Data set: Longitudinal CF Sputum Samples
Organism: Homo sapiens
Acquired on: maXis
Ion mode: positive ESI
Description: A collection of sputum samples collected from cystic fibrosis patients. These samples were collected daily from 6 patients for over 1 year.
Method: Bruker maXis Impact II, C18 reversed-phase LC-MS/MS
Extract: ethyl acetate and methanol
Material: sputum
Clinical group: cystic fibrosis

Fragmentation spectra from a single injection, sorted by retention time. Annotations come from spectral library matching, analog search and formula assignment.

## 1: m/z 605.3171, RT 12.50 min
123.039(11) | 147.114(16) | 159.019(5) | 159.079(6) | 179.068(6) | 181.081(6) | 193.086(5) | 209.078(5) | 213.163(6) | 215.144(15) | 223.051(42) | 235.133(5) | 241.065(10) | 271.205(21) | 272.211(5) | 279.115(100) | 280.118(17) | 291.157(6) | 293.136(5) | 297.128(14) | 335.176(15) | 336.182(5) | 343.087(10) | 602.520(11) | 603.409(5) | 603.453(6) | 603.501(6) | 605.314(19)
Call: Tentative: Bis (2,4-di-tert-butylphenyl) pentaerythritol diphosphite (C33H50O6P2, [M+H]+), CC(C)(C)c1ccc(OP2OCC3(CO2)COP(Oc2ccc(C(C)(C)C)cc2C(C)(C)C)OC3)c(C(C)(C)C)c1, or a close isomer.
Peak formulas, by exact mass: 159.079 C11H11O+ | 213.163 C16H21+ | 215.144 C15H19O+ | 271.205 C19H27O+ | 605.314 C33H51O6P2+ (precursor)

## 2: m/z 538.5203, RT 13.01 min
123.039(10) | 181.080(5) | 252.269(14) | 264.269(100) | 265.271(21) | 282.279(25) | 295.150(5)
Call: Cer 18:1;O2/16:0, C34H67NO3, [M+H]+; ceramide by its class-specific fragments.
Peak formulas, by exact mass: 252.269 C17H34N+ | 264.269 C18H34N+ | 282.279 C18H36NO+

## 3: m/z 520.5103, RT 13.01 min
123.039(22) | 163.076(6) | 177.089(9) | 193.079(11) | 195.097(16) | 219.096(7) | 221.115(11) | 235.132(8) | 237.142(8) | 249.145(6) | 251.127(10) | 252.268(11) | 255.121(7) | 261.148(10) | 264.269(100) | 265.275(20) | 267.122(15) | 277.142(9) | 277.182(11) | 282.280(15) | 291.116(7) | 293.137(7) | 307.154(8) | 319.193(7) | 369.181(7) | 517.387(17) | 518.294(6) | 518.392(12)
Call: Fragments are those of a ceramide. Mass fits Cer 18:1;O2/16:0, C34H67NO3, as [M+H-H2O]+.
Peak formulas, by exact mass: 252.268 C17H34N+ | 264.269 C18H34N+ | 282.280 C18H36NO+

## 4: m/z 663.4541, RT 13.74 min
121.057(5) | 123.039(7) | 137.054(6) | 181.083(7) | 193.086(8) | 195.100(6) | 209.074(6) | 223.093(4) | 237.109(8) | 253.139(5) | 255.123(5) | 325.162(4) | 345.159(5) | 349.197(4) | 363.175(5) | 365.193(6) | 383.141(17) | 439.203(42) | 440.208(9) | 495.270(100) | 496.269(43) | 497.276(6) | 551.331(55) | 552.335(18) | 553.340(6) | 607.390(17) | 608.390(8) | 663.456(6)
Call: Level 3: C42H63O4P | [M+H]+ | Tris(2,4-di-tert-butylphenyl)phosphate or isomer | CC(C)(C)c1ccc(OP(=O)(Oc2ccc(C(C)(C)C)cc2C(C)(C)C)Oc2ccc(C(C)(C)C)cc2C(C)(C)C)c(C(C)(C)C)c1. Belongs to Organic phosphoric acids and derivatives.
Peak formulas, by exact mass: 383.141 C22H24O4P+ | 439.203 C26H32O4P+ | 495.270 C30H40O4P+ | 551.331 C34H48O4P+ | 607.390 C38H56O4P+ | 663.456 C42H64O4P+ (precursor)
